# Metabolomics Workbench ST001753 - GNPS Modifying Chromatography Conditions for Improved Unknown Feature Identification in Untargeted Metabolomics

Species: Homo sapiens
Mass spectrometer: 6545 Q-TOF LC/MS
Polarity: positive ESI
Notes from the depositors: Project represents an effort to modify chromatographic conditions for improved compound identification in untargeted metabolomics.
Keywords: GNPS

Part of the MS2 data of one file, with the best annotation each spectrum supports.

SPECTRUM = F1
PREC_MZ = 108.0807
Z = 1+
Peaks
108.080 [100] = C7H10N+ (precursor)
67.055 [24] = C5H7+
92.049 [20] = C6H6N+
41.039 [15] = C3H5+
65.038 [6] = C5H5+
79.053 [5] = C6H7+
56.021 [4]
42.034 [4] = C2H4N+
91.054 [3]
68.012 [3]
Result: Formula C7H9N, ion [M+H]+. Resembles 2,6-Dimethylpyridine (Cc1cccc(C)n1) but not peak for peak; possibly an isomer. Class: Organoheterocyclic compounds / Pyridines and derivatives.

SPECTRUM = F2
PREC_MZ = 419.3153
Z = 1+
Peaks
149.022 [100] = C8H5O3+
71.085 [97] = C5H11+
85.101 [78] = C6H13+
57.069 [50] = C4H9+
43.055 [15] = C3H7+
238.074 [5]
305.910 [5]
109.046 [5]
317.112 [5]
282.918 [4]
Result: [M+H]+, C26H42O4, c1(C(=O)OCCC(C)CC(C)(C)C)ccccc1C(=O)OCCC(C)CC(C)(C)C, Bis(3,5,5-trimethylhexyl) phthalate [level 2] Could also be Maxacalcitol (C=C1C(=CC=C2CCCC3(C)C2CCC3C(C)OCCC(C)(C)O)CC(O)CC1O).

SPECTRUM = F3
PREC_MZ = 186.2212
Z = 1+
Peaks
186.221 [100] = C12H28N+ (precursor)
130.159 [52] = C8H20N+ (piece *N(CCCC)CCCC)
57.070 [31] = C4H9+ (piece *CCCC)
74.097 [19] = C4H12N+
41.039 [14]
128.141 [3]
51.939 [3]
72.081 [3] = C4H10N+
86.097 [2] = C5H12N+
Result: Level 2: Tributylamine | C12H27N | [M+H]+ | CCCCN(CCCC)CCCC

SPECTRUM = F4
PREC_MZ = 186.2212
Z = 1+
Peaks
186.221 [100] = C12H28N+ (precursor)
130.159 [62] = C8H20N+
57.070 [50] = C4H9+
41.039 [22] = C3H5+
74.097 [18] = C4H12N+
128.142 [6]
Result: Composition C12H28N+; not identified further. Class: Organonitrogen compounds. (p = 1.00)

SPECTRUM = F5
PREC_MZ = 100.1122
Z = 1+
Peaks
44.050 [100] = C2H6N+
55.055 [89] = C4H7+
58.029 [74]
72.081 [59] = C4H10N+
72.937 [35]
100.111 [24] = C6H14N+ (precursor)
41.038 [22] = C3H5+
71.928 [18]
82.066 [17]
55.934 [17]
Result: C6H14N+; most likely C6H13N as [M+H]+. No structure assigned. (p = 0.96).
Chance of each structure for C6H13N [M+H]+: CC1CCCCN1: 13%; Cyclohexylamine, NC1CCCCC1: 6%; 2,5-dimethylpyrrolidine, CC1CCC(C)N1: 3%; none of these: 78%

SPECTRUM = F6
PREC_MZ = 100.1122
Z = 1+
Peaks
44.050 [100] = C2H6N+
55.055 [70] = C4H7+
58.028 [35]
72.081 [30] = C4H10N+
71.928 [29]
100.111 [16] = C6H14N+ (precursor)
69.033 [14]
72.936 [12]
67.935 [10]
42.034 [10] = C2H4N+
Result: C6H14N+; most likely C6H13N as [M+H]+. No structure assigned. (p = 0.97).
Chance of each structure for C6H13N [M+H]+: CC1CCCCN1: 13%; Cyclohexylamine, NC1CCCCC1: 6%; 2,5-dimethylpyrrolidine, CC1CCC(C)N1: 3%; none of these: 78%

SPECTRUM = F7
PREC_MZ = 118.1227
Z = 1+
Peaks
44.050 [100] = C2H6N+
72.081 [80] = C4H10N+
100.112 [61] = C6H14N+
45.034 [46] = C2H5O+
118.122 [36] = C6H16NO+ (precursor)
59.073 [29]
74.096 [25] = C4H12N+
58.065 [19] = C3H8N+
46.065 [13] = C2H8N+
58.079 [4]
Result: C6H15NO, seen as [M+H]+. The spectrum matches N,N-Diethylethanolamine, C(O)CN(CC)CC (MSI level 2). (Organic nitrogen compounds / Organonitrogen compounds)

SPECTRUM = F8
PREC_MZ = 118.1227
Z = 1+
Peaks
72.081 [100] = C4H10N+
44.050 [94] = C2H6N+
100.112 [87] = C6H14N+
45.034 [45] = C2H5O+
118.122 [27] = C6H16NO+ (precursor)
74.097 [23] = C4H12N+
58.065 [21] = C3H8N+
46.065 [18] = C2H8N+
59.072 [15]
70.064 [6] = C4H8N+
Result: Neutral formula C6H15NO ([M+H]+); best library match N,N-Diethylethanolamine, SMILES CCN(CC)CCO. (Organic nitrogen compounds > Organonitrogen compounds)

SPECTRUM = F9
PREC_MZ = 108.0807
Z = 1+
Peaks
108.080 [100] = C7H10N+ (precursor)
67.055 [23] = C5H7+
65.039 [17] = C5H5+
93.057 [12] = C6H7N+•
80.050 [11] = C5H6N+
92.049 [8] = C6H6N+
41.039 [4] = C3H5+
42.035 [4]
81.053 [4]
54.034 [3]
Result: C7H9N, [M+H]+: 2,6-Dimethylpyridine or an isomer (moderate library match). Cc1cccc(C)n1. Compound class: Pyridines and derivatives.

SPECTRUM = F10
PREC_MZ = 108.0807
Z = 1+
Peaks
108.081 [100] = C7H10N+ (precursor)
41.039 [22] = C3H5+
67.055 [18] = C5H7+
65.039 [11] = C5H5+
80.049 [6] = C5H6N+
93.057 [2] = C6H7N+•
91.053 [2]
55.017 [1]
92.049 [1] = C6H6N+
81.056 [1]
Result: Tentative: 2,6-Dimethylpyridine (C7H9N, [M+H]+), Cc1cccc(C)n1, or a close isomer. Class: Organoheterocyclic compounds > Pyridines and derivatives.

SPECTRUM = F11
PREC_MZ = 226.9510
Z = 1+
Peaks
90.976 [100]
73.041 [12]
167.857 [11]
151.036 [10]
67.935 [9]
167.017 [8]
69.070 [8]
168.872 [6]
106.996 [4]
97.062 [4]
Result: Unassigned.

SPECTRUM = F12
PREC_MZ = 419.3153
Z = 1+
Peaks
71.086 [100] = C5H11+
149.022 [91] = C8H5O3+
85.101 [71] = C6H13+
57.070 [48] = C4H9+
43.054 [30] = C3H7+
90.978 [18]
355.816 [13]
400.123 [9]
387.773 [8]
100.109 [7]
Result: [M+H]+, C26H42O4, CC(CCOC(=O)c1ccccc1C(=O)OCCC(C)CC(C)(C)C)CC(C)(C)C, Bis(3,5,5-trimethylhexyl) phthalate [level 2] No standard was run, so an isomer is possible.

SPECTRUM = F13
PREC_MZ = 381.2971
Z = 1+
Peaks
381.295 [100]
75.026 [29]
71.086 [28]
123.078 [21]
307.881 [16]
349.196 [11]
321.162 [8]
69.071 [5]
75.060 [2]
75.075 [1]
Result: Unassigned.

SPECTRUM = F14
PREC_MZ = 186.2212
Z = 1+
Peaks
186.221 [100] = C12H28N+ (precursor)
130.159 [65] = C8H20N+
57.070 [39] = C4H9+
74.096 [30] = C4H12N+
41.039 [14] = C3H5+
44.050 [4] = C2H6N+
109.047 [3]
128.140 [2]
75.970 [2]
Result: Composition C12H28N+; not identified further. Class: Organonitrogen compounds. (p = 1.00)

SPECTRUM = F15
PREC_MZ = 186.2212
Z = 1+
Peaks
186.221 [100] = C12H28N+ (precursor)
130.159 [65] = C8H20N+ (piece *N(CCCC)CCCC)
57.070 [55] = C4H9+ (piece *CCCC)
74.097 [18] = C4H12N+
41.038 [13]
128.142 [7] = C8H18N+ (piece *N(CCCC)CCCC)
72.080 [4] = C4H10N+
87.080 [3]
44.050 [2]
Result: Neutral formula C12H27N ([M+H]+); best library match Tributylamine, SMILES CCCCN(CCCC)CCCC.

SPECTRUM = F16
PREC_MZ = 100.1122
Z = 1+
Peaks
44.049 [100] = C2H6N+
58.029 [76]
55.054 [50] = C4H7+
70.064 [36] = C4H8N+
69.033 [34]
72.938 [29]
100.112 [28] = C6H14N+ (precursor)
83.086 [22] = C6H11+
71.929 [21]
58.065 [20] = C3H8N+
Result: C6H14N+; most likely C6H13N as [M+H]+. No structure assigned. (p = 0.95).
Chance of each structure for C6H13N [M+H]+: CC1CCCCN1: 13%; Cyclohexylamine, NC1CCCCC1: 6%; 2,5-dimethylpyrrolidine, CC1CCC(C)N1: 3%; none of these: 78%

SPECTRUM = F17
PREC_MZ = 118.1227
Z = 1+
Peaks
44.050 [100] = C2H6N+
72.081 [75] = C4H10N+
45.034 [46] = C2H5O+
100.112 [39] = C6H14N+
118.122 [26] = C6H16NO+ (precursor)
58.065 [18] = C3H8N+
74.096 [18] = C4H12N+
59.073 [15]
46.065 [8] = C2H8N+
67.935 [5]
Result: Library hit: N,N-Diethylethanolamine; C6H15NO; [M+H]+; CCN(CC)CCO. Class: Organic nitrogen compounds > Organonitrogen compounds.

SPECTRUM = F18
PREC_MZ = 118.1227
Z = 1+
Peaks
44.050 [100] = C2H6N+
72.081 [72] = C4H10N+
100.111 [44] = C6H14N+
118.122 [35] = C6H16NO+ (precursor)
45.034 [32] = C2H5O+
59.073 [27]
58.065 [16] = C3H8N+
74.096 [13] = C4H12N+
46.065 [9] = C2H8N+
67.935 [3]
Result: Level 2: N,N-Diethylethanolamine | C6H15NO | [M+H]+ | C(O)CN(CC)CC. Class: Organonitrogen compounds.

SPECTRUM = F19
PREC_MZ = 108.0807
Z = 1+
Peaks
108.080 [100] = C7H10N+ (precursor)
67.054 [20] = C5H7+
92.049 [16] = C6H6N+
42.035 [12] = C2H4N+
41.039 [9] = C3H5+
93.058 [8]
65.039 [5]
80.049 [5] = C5H6N+
106.064 [3]
81.066 [2]
Result: Level 2: 2,6-Dimethylpyridine | C7H9N | [M+H]+ | c1(C)cccc(C)n1. Class: Organoheterocyclic compounds / Pyridines and derivatives.

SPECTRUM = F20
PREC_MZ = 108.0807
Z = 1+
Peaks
108.080 [100] = C7H10N+ (precursor)
67.054 [22] = C5H7+
41.038 [16] = C3H5+
92.049 [13] = C6H6N+
65.038 [8] = C5H5+
42.034 [6] = C2H4N+
93.057 [4] = C6H7N+•
80.049 [3] = C5H6N+
78.042 [3]
106.063 [2]
Result: 2,6-Dimethylpyridine, C7H9N, [M+H]+, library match (level 2). SMILES Cc1cccc(C)n1. Class: Organoheterocyclic compounds > Pyridines and derivatives.

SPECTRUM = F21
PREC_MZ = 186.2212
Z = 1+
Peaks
186.221 [100] = C12H28N+ (precursor)
130.159 [39] = C8H20N+ (piece *N(CCCC)CCCC)
57.070 [32] = C4H9+ (piece *CCCC)
74.097 [18] = C4H12N+
41.039 [9]
128.142 [6] = C8H18N+ (piece *N(CCCC)CCCC)
72.080 [3] = C4H10N+
86.096 [2] = C5H12N+
Result: Neutral formula C12H27N ([M+H]+); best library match Tributylamine, SMILES CCCCN(CCCC)CCCC.

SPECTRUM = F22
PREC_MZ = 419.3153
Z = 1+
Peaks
85.100 [100] = C6H13+
149.023 [96] = C8H5O3+
57.070 [81] = C4H9+
71.085 [56] = C5H11+
43.054 [46] = C3H7+
279.807 [15]
237.079 [12]
193.012 [10]
58.073 [9]
276.932 [9]
Result: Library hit: Bis(3,5,5-trimethylhexyl) phthalate; C26H42O4; [M+H]+; CC(CCOC(=O)c1ccccc1C(=O)OCCC(C)CC(C)(C)C)CC(C)(C)C. The spectrum does not separate it from Maxacalcitol (C=C1C(=CC=C2CCCC3(C)C2CCC3C(C)OCCC(C)(C)O)CC(O)CC1O).

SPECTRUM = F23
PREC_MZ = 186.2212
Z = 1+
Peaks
186.221 [100] = C12H28N+ (precursor)
130.159 [54] = C8H20N+ (piece *N(CCCC)CCCC)
57.070 [35] = C4H9+ (piece *CCCC)
41.039 [16]
74.096 [14] = C4H12N+
128.141 [4]
72.082 [3] = C4H10N+
44.050 [3]
Result: Level 2: Tributylamine | C12H27N | [M+H]+ | CCCCN(CCCC)CCCC

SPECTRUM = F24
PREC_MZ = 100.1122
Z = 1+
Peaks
55.054 [100] = C4H7+
58.028 [69]
44.050 [61] = C2H6N+
100.110 [48]
72.080 [44] = C4H10N+
71.928 [40]
69.034 [29]
41.039 [27] = C3H5+
83.086 [20] = C6H11+
72.937 [14]
Result: C6H14N+; most likely C6H13N as [M+H]+. No structure assigned. (p = 0.95).
Chance of each structure for C6H13N [M+H]+: CC1CCCCN1: 13%; Cyclohexylamine, NC1CCCCC1: 6%; 2,5-dimethylpyrrolidine, CC1CCC(C)N1: 3%; none of these: 78%

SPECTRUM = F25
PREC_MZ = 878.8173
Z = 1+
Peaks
579.535 [100] = C37H71O4+
577.518 [100] = C37H69O4+
605.547 [66] = C39H73O4+
878.811 [48] = C55H108NO6+ (precursor)
606.562 [18]
226.945 [16]
451.350 [14]
580.541 [12]
675.009 [8]
784.947 [6]
Result: [M+NH4]+ of TG 52:1, C55H104O6 (rule-based lipid annotation).

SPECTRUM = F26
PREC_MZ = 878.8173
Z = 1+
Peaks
605.548 [100] = C39H73O4+
577.518 [88] = C37H69O4+
878.811 [56] = C55H108NO6+ (precursor)
579.533 [52] = C37H71O4+
580.533 [14]
578.512 [14] = C36H68NO4+
451.350 [13]
100.111 [7] = C6H14N+
810.571 [7]
289.873 [6]
Result: triacylglycerol; TG 52:1; C55H104O6; [M+NH4]+.

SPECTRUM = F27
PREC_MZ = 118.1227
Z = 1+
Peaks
44.050 [100] = C2H6N+
72.081 [72] = C4H10N+
100.112 [55] = C6H14N+
45.034 [42] = C2H5O+
118.122 [31] = C6H16NO+ (precursor)
74.097 [28] = C4H12N+
59.073 [23]
58.065 [21] = C3H8N+
46.065 [14] = C2H8N+
71.929 [4]
Result: [M+H]+ of N,N-Diethylethanolamine (C6H15NO); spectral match. CCN(CC)CCO. Belongs to Organonitrogen compounds.

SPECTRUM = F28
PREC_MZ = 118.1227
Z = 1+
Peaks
44.050 [100] = C2H6N+
72.081 [76] = C4H10N+
100.113 [48] = C6H14N+
118.122 [36] = C6H16NO+ (precursor)
74.096 [33] = C4H12N+
45.034 [26] = C2H5O+
58.065 [23] = C3H8N+
59.073 [13]
46.066 [10] = C2H8N+
72.937 [5]
Result: Neutral formula C6H15NO ([M+H]+); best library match N,N-Diethylethanolamine, SMILES CCN(CC)CCO. (Organic nitrogen compounds > Organonitrogen compounds)

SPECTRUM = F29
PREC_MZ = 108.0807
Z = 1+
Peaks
108.080 [100] = C7H10N+ (precursor)
67.054 [23] = C5H7+
65.038 [18] = C5H5+
41.039 [17] = C3H5+
92.049 [11] = C6H6N+
93.056 [6]
79.055 [4] = C6H7+
106.064 [3]
46.036 [3]
91.054 [3]
Result: 2,6-Dimethylpyridine, C7H9N, [M+H]+, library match (level 2). SMILES Cc1cccc(C)n1. Belongs to Organoheterocyclic compounds / Pyridines and derivatives.

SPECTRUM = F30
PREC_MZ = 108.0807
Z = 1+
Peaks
108.080 [100] = C7H10N+ (precursor)
92.048 [13] = C6H6N+
65.038 [10] = C5H5+
41.039 [8] = C3H5+
67.054 [7] = C5H7+
79.055 [5] = C6H7+
80.049 [4] = C5H6N+
77.037 [2]
81.056 [2]
93.058 [2] = C6H7N+•
Result: Composition C7H10N+; not identified further. Class: Pyridines and derivatives. (p = 1.00)
